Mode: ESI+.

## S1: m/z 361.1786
Big peaks (>50%)	83.050 [C5H7O+], 154.086 [C8H12NO2+]
Mid-size peaks (10-50%)	149.074 [C5H13N2OS+], 231.116 [C10H19N2O2S+], 261.126 [C11H21N2O3S+], 333.089, 343.167
Small peaks (<10%)	55.055 [C4H7+], 70.066 [C4H8N+], 75.888, 112.076 [C6H10NO+], 114.037 [C5H8NS+], 129.936, 132.048 [C5H10NOS+], 303.326
Call: C16H29N2O5S+; most likely C16H28N2O5S as [M+H]+. No structure assigned. Estimated probability 0.91. Elutes at 2.9 min.
Candidates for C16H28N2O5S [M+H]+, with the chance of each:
CC(C)=CC(=O)SCCNC(=O)CCNC(=O)C(O)C(C)(C)CO (0.30)
CCC=CC(=O)N(CCC(=O)NCCS)C(=O)C(O)C(C)(C)CO (0.04)
CCC=CC(=O)SCCNC(=O)CCNC(=O)C(O)C(C)(C)CO (in silico) (0.03)
other (0.63)

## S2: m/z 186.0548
Big peaks (>50%)	144.044 [C9H6NO+], 186.055 [C11H8NO2+ (precursor)]
Mid-size peaks (10-50%)	116.050 [C8H6N+]
Small peaks (<10%)	113.963, 115.054 [C9H7+], 130.065, 134.060, 142.065 [C10H8N+], 168.044 [C11H6NO+]
Call: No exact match. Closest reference: Indolelactic acid, O=C(O)C(O)Cc1c[nH]c2ccccc12 ([M+H-H2O]+ 188.0706), shifted by -2.0157 (-H2). Ion formula C11H8NO2+. The formula is firmer than the structure. Elutes at 2.8 min.

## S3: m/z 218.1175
Big peaks (>50%)	218.117 [C13H16NO2+ (precursor)]
Mid-size peaks (10-50%)	140.070 [C7H10NO2+], 194.942, 200.107 [C13H14NO+]
Small peaks (<10%)	96.938, 105.033 [C7H5O+], 120.081 [C8H10N+], 172.112 [C12H14N+], 184.954, 201.091 [C13H13O2+]
Call: C13H16NO2+; most likely C13H15NO2 as [M+H]+. No structure assigned. Estimated probability 0.91. Elutes at 2.8 min.

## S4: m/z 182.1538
Big peaks (>50%)	98.097 [C6H12N+]
Mid-size peaks (10-50%)	69.070 [C5H9+], 126.091 [C7H12NO+], 182.154 [C11H20NO+ (precursor)]
Small peaks (<10%)	70.066 [C4H8N+], 71.086 [C5H11+], 81.070 [C6H9+], 86.097 [C5H12N+], 88.113, 95.049 [C6H7O+], 95.086 [C7H11+], 97.065, 98.061 [C5H8NO+], 108.081, 112.076, 116.966, 122.096 [C8H12N+], 139.982, 140.107 [C8H14NO+], 154.159 [C10H20N+], 164.143 [C11H18N+], 176.980
Call: Composition C11H20NO+; not identified further. May be an in-source fragment. Estimated probability 0.97. Elutes at 2.7 min.

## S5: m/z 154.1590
Big peaks (>50%)	69.070 [C5H9+], 98.097 [C6H12N+], 154.159 [C10H20N+ (precursor)]
Mid-size peaks (10-50%)	56.050 [C3H6N+], 71.086 [C5H11+], 84.081 [C5H10N+], 86.097 [C5H12N+], 95.086 [C7H11+], 109.101 [C8H13+], 112.112 [C7H14N+], 125.083, 126.091, 136.112, 137.096
Small peaks (<10%)	55.935, 67.055 [C5H7+], 72.938, 84.044, 90.948, 113.963, 130.981, 148.976
Call: Composition C10H20N+; not identified further. Estimated probability 0.99. Elutes at 2.6 min.

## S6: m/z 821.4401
Big peaks (>50%)	70.066 [C4H8N+], 169.133 [C9H17N2O+]
Mid-size peaks (10-50%)	127.086 [C6H11N2O+], 155.081 [C7H11N2O2+], 197.128 [C10H17N2O2+], 215.139 [C10H19N2O3+], 338.135 [C15H20N3O6+], 409.207 [C18H33O10+], 437.202
Small peaks (<10%)	86.097 [C5H12N+], 272.160
Call: C38H61N8O12+; most likely C38H60N8O12 as [M+H]+. No structure assigned. Likely class: Polypeptides. Estimated probability 0.97. Elutes at 2.7 min.
Candidates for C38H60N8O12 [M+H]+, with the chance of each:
CC(C)CC(NC(=O)C(NC(=O)C1CCCN1C(=O)C(CCC(=O)O)NC(=O)C1CCC(=O)N1)C(C)C)C(=O)NCC(=O)N1CCCC1C(=O)NC(C(=O)O)C(C)C (in silico) (0.19)
other (0.81)

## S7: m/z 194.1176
Big peaks (>50%)	138.055 [C7H8NO2+], 194.117 [C11H16NO2+ (precursor)]
Mid-size peaks (10-50%)	82.066 [C5H8N+], 94.065 [C6H8N+], 120.045 [C7H6NO+], 148.111
Small peaks (<10%)	64.988, 66.920, 86.975, 95.049 [C6H7O+], 135.044 [C8H7O2+], 146.059 [C9H8NO+], 149.060 [C9H9O2+]
Call: C11H16NO2+; most likely C11H15NO2 as [M+H]+. No structure assigned. Estimated probability 0.92. Elutes at 2.8 min.

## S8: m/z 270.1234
Big peaks (>50%)	100.076 [C5H10NO+], 226.134 [C14H16N3+]
Mid-size peaks (10-50%)	118.065 [C8H8N+], 143.060 [C9H7N2+], 242.128 [C14H16N3O+], 270.123 [C15H16N3O2+ (precursor)]
Small peaks (<10%)	82.066 [C5H8N+], 144.080 [C10H10N+], 154.066, 182.060 [C12H8NO+], 193.882, 221.991
Call: Composition C15H16N3O2+; not identified further. Estimated probability 0.98. Elutes at 2.9 min.

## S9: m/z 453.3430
Big peaks (>50%)	86.097 [C5H12N+], 227.175 [C12H23N2O2+]
Mid-size peaks (10-50%)	70.066 [C4H8N+], 154.159 [C10H20N+], 182.153, 199.180 [C11H23N2O+]
Small peaks (<10%)	67.006, 98.097 [C6H12N+], 114.092 [C6H12NO+], 211.181 [C12H23N2O+], 215.138 [C10H19N2O3+], 229.155 [C11H21N2O3+], 303.341, 392.232
Call: Composition C24H45N4O4+; not identified further. Likely class: Carboxylic acids and derivatives. Estimated probability 0.99. Elutes at 2.7 min.

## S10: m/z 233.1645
Big peaks (>50%)	120.081 [C8H10N+], 188.143 [C13H18N+]
Mid-size peaks (10-50%)	86.097 [C5H12N+], 105.070 [C8H9+], 132.081 [C9H10N+], 233.165 [C14H21N2O+ (precursor)]
Small peaks (<10%)	69.070, 91.055, 218.890
Call: Composition C14H21N2O+; not identified further. Likely class: Carboxylic acids and derivatives. May be an in-source fragment. Estimated probability 0.99. Elutes at 2.8 min.

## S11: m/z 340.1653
Big peaks (>50%)	177.102 [C10H13N2O+], 340.165 [C19H22N3O3+ (precursor)]
Mid-size peaks (10-50%)	70.066 [C4H8N+], 149.107 [C9H13N2+], 233.116 [C12H15N3O2+•], 243.113 [C14H15N2O2+]
Small peaks (<10%)	107.050 [C7H7O+], 137.071 [C7H9N2O+], 138.079, 147.044, 149.071, 178.110, 234.123 [C12H16N3O2+], 244.121, 312.170 [C18H22N3O2+]
Call: Composition C19H22N3O3+; not identified further. Likely class: Carboxylic acids and derivatives. Estimated probability 0.96. Elutes at 2.7 min.

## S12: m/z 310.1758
Big peaks (>50%)	165.102 [C9H13N2O+], 310.176 [C15H24N3O4+ (precursor)]
Mid-size peaks (10-50%)	137.108 [C8H13N2+], 193.097 [C10H13N2O2+]
Small peaks (<10%)	123.056 [C6H7N2O+], 153.102 [C8H13N2O+], 164.058, 264.170
Call: C15H24N3O4+; most likely C15H23N3O4 as [M+H]+. No structure assigned. Likely class: Carboxylic acids and derivatives. Estimated probability 0.85. Elutes at 2.7 min.

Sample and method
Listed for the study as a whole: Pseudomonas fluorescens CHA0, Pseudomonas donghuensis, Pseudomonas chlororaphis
Instrument: Q Exactive HF
Preparation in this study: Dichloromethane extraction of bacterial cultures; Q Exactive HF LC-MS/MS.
Sample: extract: dichloromethane
Project: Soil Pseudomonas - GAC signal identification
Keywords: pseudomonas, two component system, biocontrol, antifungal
